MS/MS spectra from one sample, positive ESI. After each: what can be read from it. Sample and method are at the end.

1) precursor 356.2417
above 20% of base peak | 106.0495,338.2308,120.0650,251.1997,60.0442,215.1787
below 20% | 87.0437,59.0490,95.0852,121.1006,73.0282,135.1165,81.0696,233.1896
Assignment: Likely formula C19H33NO5 ([M+H]+, ion C19H34NO5+). Class: Carboxylic acids and derivatives. Confidence 0.98. RT = 1094 s.
Fragment ions: 338.2308 = C19H32NO4+ (H2O lost); 251.1997 = C16H27O2+ (C3H7NO3 lost); 233.1896 = C16H25O+ (C3H9NO4 lost); 215.1787 = C16H23+ (C3H11NO5 lost); 135.1165 = C10H15+; 121.1006 = C9H13+; 120.0650 = C4H10NO3+; 106.0495 = C3H8NO3+; 95.0852 = C7H11+; 87.0437 = C4H7O2+; 81.0696 = C6H9+; 73.0282 = C3H5O2+; 60.0442 = C2H6NO+; 59.0490 = C3H7O+

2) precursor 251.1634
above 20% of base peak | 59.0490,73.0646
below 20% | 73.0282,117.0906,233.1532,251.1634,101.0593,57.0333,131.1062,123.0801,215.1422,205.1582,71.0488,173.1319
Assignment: Composition C15H23O3+; not identified further. Confidence 1.00. RT = 1094 s.
Fragment ions: 251.1634 = C15H23O3+ (precursor); 233.1532 = C15H21O2+ (H2O lost); 131.1062 = C7H15O2+ (C8H8O lost); 123.0801 = C8H11O+ (C7H12O2 lost); 117.0906 = C6H13O2+ (C9H10O lost); 101.0593 = C5H9O2+ (C10H14O lost); 73.0646 = C4H9O+ (C11H14O2 lost); 73.0282 = C3H5O2+ (C12H18O lost); 59.0490 = C3H7O+ (C12H16O2 lost); 57.0333 = C3H5O+ (C12H18O2 lost)

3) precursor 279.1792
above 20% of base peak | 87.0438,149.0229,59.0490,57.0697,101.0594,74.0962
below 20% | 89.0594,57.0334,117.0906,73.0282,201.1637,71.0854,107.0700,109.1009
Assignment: Composition C13H27O6+; not identified further. Confidence 0.91. RT = 1098 s.
Fragment ions: 117.0906 = C6H13O2+ (C7H14O4 lost); 109.1009 = C8H13+ (C5H14O6 lost); 107.0700 = C4H11O3+ (C9H16O3 lost); 101.0594 = C5H9O2+ (C8H18O4 lost); 89.0594 = C4H9O2+ (C9H18O4 lost); 87.0438 = C4H7O2+ (C9H20O4 lost); 73.0282 = C3H5O2+; 71.0854 = C5H11+; 59.0490 = C3H7O+; 57.0697 = C4H9+; 57.0334 = C3H5O+

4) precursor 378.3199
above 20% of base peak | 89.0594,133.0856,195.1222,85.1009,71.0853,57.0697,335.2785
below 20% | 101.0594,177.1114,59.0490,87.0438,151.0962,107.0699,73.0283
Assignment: Composition C20H44NO5+; not identified further. Class: Organooxygen compounds. Confidence 0.99. RT = 1093 s.
Fragment ions: 335.2785 = C18H39O5+ (C2H5N lost); 195.1222 = C8H19O5+ (C12H25N lost); 151.0962 = C6H15O4+; 107.0699 = C4H11O3+; 101.0594 = C5H9O2+; 87.0438 = C4H7O2+; 85.1009 = C6H13+; 73.0283 = C3H5O2+; 71.0853 = C5H11+; 59.0490 = C3H7O+; 57.0697 = C4H9+

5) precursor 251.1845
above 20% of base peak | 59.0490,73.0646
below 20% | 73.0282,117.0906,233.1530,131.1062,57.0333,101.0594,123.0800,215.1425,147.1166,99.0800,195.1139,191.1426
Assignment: Likely formula C12H26O5 ([M+H]+, ion C12H27O5+). Class: Organooxygen compounds. Confidence 1.00. RT = 1097 s.
Fragment ions: 131.1062 = C7H15O2+ (C5H12O3 lost); 123.0800 = C8H11O+ (C4H16O4 lost); 117.0906 = C6H13O2+ (C6H14O3 lost); 101.0594 = C5H9O2+ (C7H18O3 lost); 73.0646 = C4H9O+ (C8H18O4 lost); 73.0282 = C3H5O2+ (C9H22O3 lost); 59.0490 = C3H7O+ (C9H20O4 lost); 57.0333 = C3H5O+ (C9H22O4 lost)

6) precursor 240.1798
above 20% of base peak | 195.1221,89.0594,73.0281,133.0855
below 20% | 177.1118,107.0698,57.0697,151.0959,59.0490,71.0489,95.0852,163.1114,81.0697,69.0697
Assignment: Likely formula C10H22O5 ([M+NH4]+, ion C10H26NO5+). Confidence 0.97. RT = 1097 s.
Fragment ions: 195.1221 = C8H19O5+ (C2H7N lost); 177.1118 = C8H17O4+ (C2H9NO lost); 151.0959 = C6H15O4+ (C4H11NO lost); 107.0698 = C4H11O3+ (C6H15NO2 lost); 95.0852 = C7H11+ (C3H15NO5 lost); 89.0594 = C4H9O2+ (C6H17NO3 lost); 81.0697 = C6H9+ (C4H17NO5 lost); 73.0281 = C3H5O2+ (C7H21NO3 lost); 71.0489 = C4H7O+ (C6H19NO4 lost); 69.0697 = C5H9+ (C5H17NO5 lost); 59.0490 = C3H7O+ (C7H19NO4 lost); 57.0697 = C4H9+ (C6H17NO5 lost)

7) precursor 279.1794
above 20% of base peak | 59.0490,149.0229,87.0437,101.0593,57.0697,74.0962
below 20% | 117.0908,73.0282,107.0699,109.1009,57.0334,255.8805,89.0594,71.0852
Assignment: Composition C13H27O6+; not identified further. Confidence 0.91. RT = 1096 s.
Fragment ions: 117.0908 = C6H13O2+ (C7H14O4 lost); 109.1009 = C8H13+ (C5H14O6 lost); 107.0699 = C4H11O3+ (C9H16O3 lost); 101.0593 = C5H9O2+ (C8H18O4 lost); 89.0594 = C4H9O2+ (C9H18O4 lost); 87.0437 = C4H7O2+ (C9H20O4 lost); 73.0282 = C3H5O2+; 71.0852 = C5H11+; 59.0490 = C3H7O+; 57.0697 = C4H9+; 57.0334 = C3H5O+

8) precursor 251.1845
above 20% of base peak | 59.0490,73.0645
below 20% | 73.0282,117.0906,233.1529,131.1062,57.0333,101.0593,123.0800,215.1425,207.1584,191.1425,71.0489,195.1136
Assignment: Likely formula C12H26O5 ([M+H]+, ion C12H27O5+). Class: Organooxygen compounds. Confidence 1.00. RT = 1096 s.
Fragment ions: 207.1584 = C10H23O4+ (C2H4O lost); 131.1062 = C7H15O2+ (C5H12O3 lost); 123.0800 = C8H11O+ (C4H16O4 lost); 117.0906 = C6H13O2+ (C6H14O3 lost); 101.0593 = C5H9O2+ (C7H18O3 lost); 73.0645 = C4H9O+ (C8H18O4 lost); 73.0282 = C3H5O2+ (C9H22O3 lost); 71.0489 = C4H7O+ (C8H20O4 lost); 59.0490 = C3H7O+ (C9H20O4 lost); 57.0333 = C3H5O+ (C9H22O4 lost)

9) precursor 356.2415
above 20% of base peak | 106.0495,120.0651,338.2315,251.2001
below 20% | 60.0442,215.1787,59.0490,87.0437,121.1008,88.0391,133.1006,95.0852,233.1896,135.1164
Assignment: Likely formula C19H33NO5 ([M+H]+, ion C19H34NO5+). Class: Carboxylic acids and derivatives. Confidence 0.98. RT = 1095 s.
Fragment ions: 338.2315 = C19H32NO4+ (H2O lost); 251.2001 = C16H27O2+ (C3H7NO3 lost); 233.1896 = C16H25O+ (C3H9NO4 lost); 215.1787 = C16H23+ (C3H11NO5 lost); 135.1164 = C10H15+; 121.1008 = C9H13+; 120.0651 = C4H10NO3+; 106.0495 = C3H8NO3+; 95.0852 = C7H11+; 88.0391 = C3H6NO2+; 87.0437 = C4H7O2+; 60.0442 = C2H6NO+; 59.0490 = C3H7O+

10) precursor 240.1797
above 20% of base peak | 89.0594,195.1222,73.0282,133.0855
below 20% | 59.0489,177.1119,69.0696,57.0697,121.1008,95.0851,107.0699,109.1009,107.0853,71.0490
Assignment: Likely formula C10H22O5 ([M+NH4]+, ion C10H26NO5+). Confidence 0.97. RT = 1098 s.
Fragment ions: 195.1222 = C8H19O5+ (C2H7N lost); 177.1119 = C8H17O4+ (C2H9NO lost); 121.1008 = C9H13+ (CH13NO5 lost); 109.1009 = C8H13+ (C2H13NO5 lost); 107.0853 = C8H11+ (C2H15NO5 lost); 107.0699 = C4H11O3+ (C6H15NO2 lost); 95.0851 = C7H11+ (C3H15NO5 lost); 89.0594 = C4H9O2+ (C6H17NO3 lost); 73.0282 = C3H5O2+ (C7H21NO3 lost); 71.0490 = C4H7O+ (C6H19NO4 lost); 69.0696 = C5H9+ (C5H17NO5 lost); 59.0489 = C3H7O+ (C7H19NO4 lost); 57.0697 = C4H9+ (C6H17NO5 lost)

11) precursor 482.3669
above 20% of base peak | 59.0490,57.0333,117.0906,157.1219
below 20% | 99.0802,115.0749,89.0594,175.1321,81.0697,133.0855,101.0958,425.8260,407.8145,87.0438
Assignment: Likely formula C24H48O8 ([M+NH4]+, ion C24H52NO8+). Class: Organooxygen compounds. Confidence 0.89. RT = 1097 s.
Fragment ions: 175.1321 = C9H19O3+; 157.1219 = C9H17O2+; 117.0906 = C6H13O2+; 115.0749 = C6H11O2+; 99.0802 = C6H11O+; 89.0594 = C4H9O2+; 81.0697 = C6H9+; 59.0490 = C3H7O+; 57.0333 = C3H5O+
Ranked candidates for C24H48O8 [M+NH4]+: C=CCOCC(C)OCC(C)OCC(C)OCC(C)OCC(C)OCC(C)OCC(C)O (in silico) 14%; C=CCOC(C)COC(C)COC(C)COC(C)COC(C)COC(C)COC(C)CO (in silico) 4%; 1,5,9,13,17,21,25,29-octaoxacyclodotriacontane, C1COCCCOCCCOCCCOCCCOCCCOCCCOCCCOC1 4%; other 78%

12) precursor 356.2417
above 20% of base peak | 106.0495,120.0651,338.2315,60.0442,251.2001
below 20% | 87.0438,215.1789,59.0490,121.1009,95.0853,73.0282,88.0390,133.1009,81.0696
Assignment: Likely formula C19H33NO5 ([M+H]+, ion C19H34NO5+). Class: Carboxylic acids and derivatives. Confidence 0.98. RT = 1094 s.
Fragment ions: 338.2315 = C19H32NO4+ (H2O lost); 251.2001 = C16H27O2+ (C3H7NO3 lost); 215.1789 = C16H23+ (C3H11NO5 lost); 121.1009 = C9H13+; 120.0651 = C4H10NO3+; 106.0495 = C3H8NO3+; 95.0853 = C7H11+; 88.0390 = C3H6NO2+; 87.0438 = C4H7O2+; 81.0696 = C6H9+; 73.0282 = C3H5O2+; 60.0442 = C2H6NO+; 59.0490 = C3H7O+

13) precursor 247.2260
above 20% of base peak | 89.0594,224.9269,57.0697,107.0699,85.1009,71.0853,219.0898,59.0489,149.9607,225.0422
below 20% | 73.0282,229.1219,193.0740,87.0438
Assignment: Likely formula C14H30O3 ([M+H]+, ion C14H31O3+). Confidence 0.97. RT = 1097 s.
Fragment ions: 107.0699 = C4H11O3+ (C10H20 lost); 87.0438 = C4H7O2+ (C10H24O lost); 85.1009 = C6H13+ (C8H18O3 lost); 73.0282 = C3H5O2+ (C11H26O lost); 71.0853 = C5H11+ (C9H20O3 lost); 59.0489 = C3H7O+ (C11H24O2 lost); 57.0697 = C4H9+ (C10H22O3 lost)
Ranked candidates for C14H30O3 [M+H]+: 2-(2-decoxyethoxy)ethanol, CCCCCCCCCCOCCOCCO 12%; other 88%

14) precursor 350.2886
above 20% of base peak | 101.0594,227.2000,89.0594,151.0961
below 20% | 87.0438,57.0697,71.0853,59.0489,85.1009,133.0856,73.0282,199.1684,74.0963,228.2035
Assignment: Likely formula C18H36O5 ([M+NH4]+, ion C18H40NO5+). Confidence 0.91. RT = 1097 s.
Fragment ions: 151.0961 = C6H15O4+ (C12H25NO lost); 101.0594 = C5H9O2+; 87.0438 = C4H7O2+; 85.1009 = C6H13+; 73.0282 = C3H5O2+; 71.0853 = C5H11+; 59.0489 = C3H7O+; 57.0697 = C4H9+
Ranked candidates for C18H36O5 [M+NH4]+: 2-[2-(2-hydroxyethoxy)ethoxy]ethyl dodecanoate, CCCCCCCCCCCC(=O)OCCOCCOCCO 23%; other 77%

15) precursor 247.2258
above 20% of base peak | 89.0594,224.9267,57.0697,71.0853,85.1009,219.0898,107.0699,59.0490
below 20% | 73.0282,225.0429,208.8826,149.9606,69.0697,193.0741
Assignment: Likely formula C14H30O3 ([M+H]+, ion C14H31O3+). Confidence 0.97. RT = 1098 s.
Fragment ions: 107.0699 = C4H11O3+ (C10H20 lost); 85.1009 = C6H13+ (C8H18O3 lost); 73.0282 = C3H5O2+ (C11H26O lost); 71.0853 = C5H11+ (C9H20O3 lost); 69.0697 = C5H9+ (C9H22O3 lost); 59.0490 = C3H7O+ (C11H24O2 lost); 57.0697 = C4H9+ (C10H22O3 lost)
Ranked candidates for C14H30O3 [M+H]+: 2-(2-decoxyethoxy)ethanol, CCCCCCCCCCOCCOCCO 12%; other 88%

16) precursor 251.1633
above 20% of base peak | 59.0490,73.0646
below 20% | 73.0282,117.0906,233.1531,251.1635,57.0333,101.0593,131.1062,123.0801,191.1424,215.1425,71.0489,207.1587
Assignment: Composition C15H23O3+; not identified further. Confidence 1.00. RT = 1097 s.
Fragment ions: 251.1635 = C15H23O3+ (precursor); 233.1531 = C15H21O2+ (H2O lost); 215.1425 = C15H19O+ (2 H2O lost); 191.1424 = C13H19O+ (C2H4O2 lost); 131.1062 = C7H15O2+ (C8H8O lost); 123.0801 = C8H11O+ (C7H12O2 lost); 117.0906 = C6H13O2+ (C9H10O lost); 101.0593 = C5H9O2+ (C10H14O lost); 73.0646 = C4H9O+ (C11H14O2 lost); 73.0282 = C3H5O2+ (C12H18O lost); 59.0490 = C3H7O+ (C12H16O2 lost); 57.0333 = C3H5O+ (C12H18O2 lost)

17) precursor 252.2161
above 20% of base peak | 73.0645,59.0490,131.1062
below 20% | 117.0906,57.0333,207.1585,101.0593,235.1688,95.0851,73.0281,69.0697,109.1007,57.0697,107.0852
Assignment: Likely formula C12H26O4 ([M+NH4]+, ion C12H30NO4+). Class: Organooxygen compounds. Confidence 0.96. RT = 1094 s.
Fragment ions: 207.1585 = C10H23O4+ (C2H7N lost); 131.1062 = C7H15O2+ (C5H15NO2 lost); 117.0906 = C6H13O2+ (C6H17NO2 lost); 109.1007 = C8H13+ (C4H17NO4 lost); 107.0852 = C8H11+ (C4H19NO4 lost); 101.0593 = C5H9O2+ (C7H21NO2 lost); 95.0851 = C7H11+ (C5H19NO4 lost); 73.0645 = C4H9O+ (C8H21NO3 lost); 73.0281 = C3H5O2+ (C9H25NO2 lost); 69.0697 = C5H9+ (C7H21NO4 lost); 59.0490 = C3H7O+ (C9H23NO3 lost); 57.0697 = C4H9+ (C8H21NO4 lost); 57.0333 = C3H5O+ (C9H25NO3 lost)

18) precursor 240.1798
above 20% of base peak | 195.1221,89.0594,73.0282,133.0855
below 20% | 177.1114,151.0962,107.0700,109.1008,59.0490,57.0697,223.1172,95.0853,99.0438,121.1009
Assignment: Likely formula C10H22O5 ([M+NH4]+, ion C10H26NO5+). Confidence 0.97. RT = 1096 s.
Fragment ions: 195.1221 = C8H19O5+ (C2H7N lost); 177.1114 = C8H17O4+ (C2H9NO lost); 151.0962 = C6H15O4+ (C4H11NO lost); 121.1009 = C9H13+ (CH13NO5 lost); 109.1008 = C8H13+ (C2H13NO5 lost); 107.0700 = C4H11O3+ (C6H15NO2 lost); 99.0438 = C5H7O2+ (C5H19NO3 lost); 95.0853 = C7H11+ (C3H15NO5 lost); 89.0594 = C4H9O2+ (C6H17NO3 lost); 73.0282 = C3H5O2+ (C7H21NO3 lost); 59.0490 = C3H7O+ (C7H19NO4 lost); 57.0697 = C4H9+ (C6H17NO5 lost)

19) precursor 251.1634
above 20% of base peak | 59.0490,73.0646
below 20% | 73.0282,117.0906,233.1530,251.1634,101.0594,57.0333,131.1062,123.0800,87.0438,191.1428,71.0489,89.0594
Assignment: Composition C15H23O3+; not identified further. Confidence 1.00. RT = 1094 s.
Fragment ions: 251.1634 = C15H23O3+ (precursor); 233.1530 = C15H21O2+ (H2O lost); 191.1428 = C13H19O+ (C2H4O2 lost); 131.1062 = C7H15O2+ (C8H8O lost); 123.0800 = C8H11O+ (C7H12O2 lost); 117.0906 = C6H13O2+ (C9H10O lost); 101.0594 = C5H9O2+ (C10H14O lost); 87.0438 = C4H7O2+ (C11H16O lost); 73.0646 = C4H9O+ (C11H14O2 lost); 73.0282 = C3H5O2+ (C12H18O lost); 71.0489 = C4H7O+ (C11H16O2 lost); 59.0490 = C3H7O+ (C12H16O2 lost); 57.0333 = C3H5O+ (C12H18O2 lost)

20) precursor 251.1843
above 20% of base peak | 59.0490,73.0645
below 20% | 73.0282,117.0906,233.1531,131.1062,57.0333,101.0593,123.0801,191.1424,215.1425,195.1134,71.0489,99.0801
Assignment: Likely formula C12H26O5 ([M+H]+, ion C12H27O5+). Class: Organooxygen compounds. Confidence 1.00. RT = 1095 s.
Fragment ions: 131.1062 = C7H15O2+ (C5H12O3 lost); 123.0801 = C8H11O+ (C4H16O4 lost); 117.0906 = C6H13O2+ (C6H14O3 lost); 101.0593 = C5H9O2+ (C7H18O3 lost); 73.0645 = C4H9O+ (C8H18O4 lost); 73.0282 = C3H5O2+ (C9H22O3 lost); 59.0490 = C3H7O+ (C9H20O4 lost); 57.0333 = C3H5O+ (C9H22O4 lost)

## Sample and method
Source: Archangium primigenium
Instrument: Orbitrap Fusion
Method: Orbitrap Fusion
Dataset: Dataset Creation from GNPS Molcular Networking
Tags: Archangium
MassIVE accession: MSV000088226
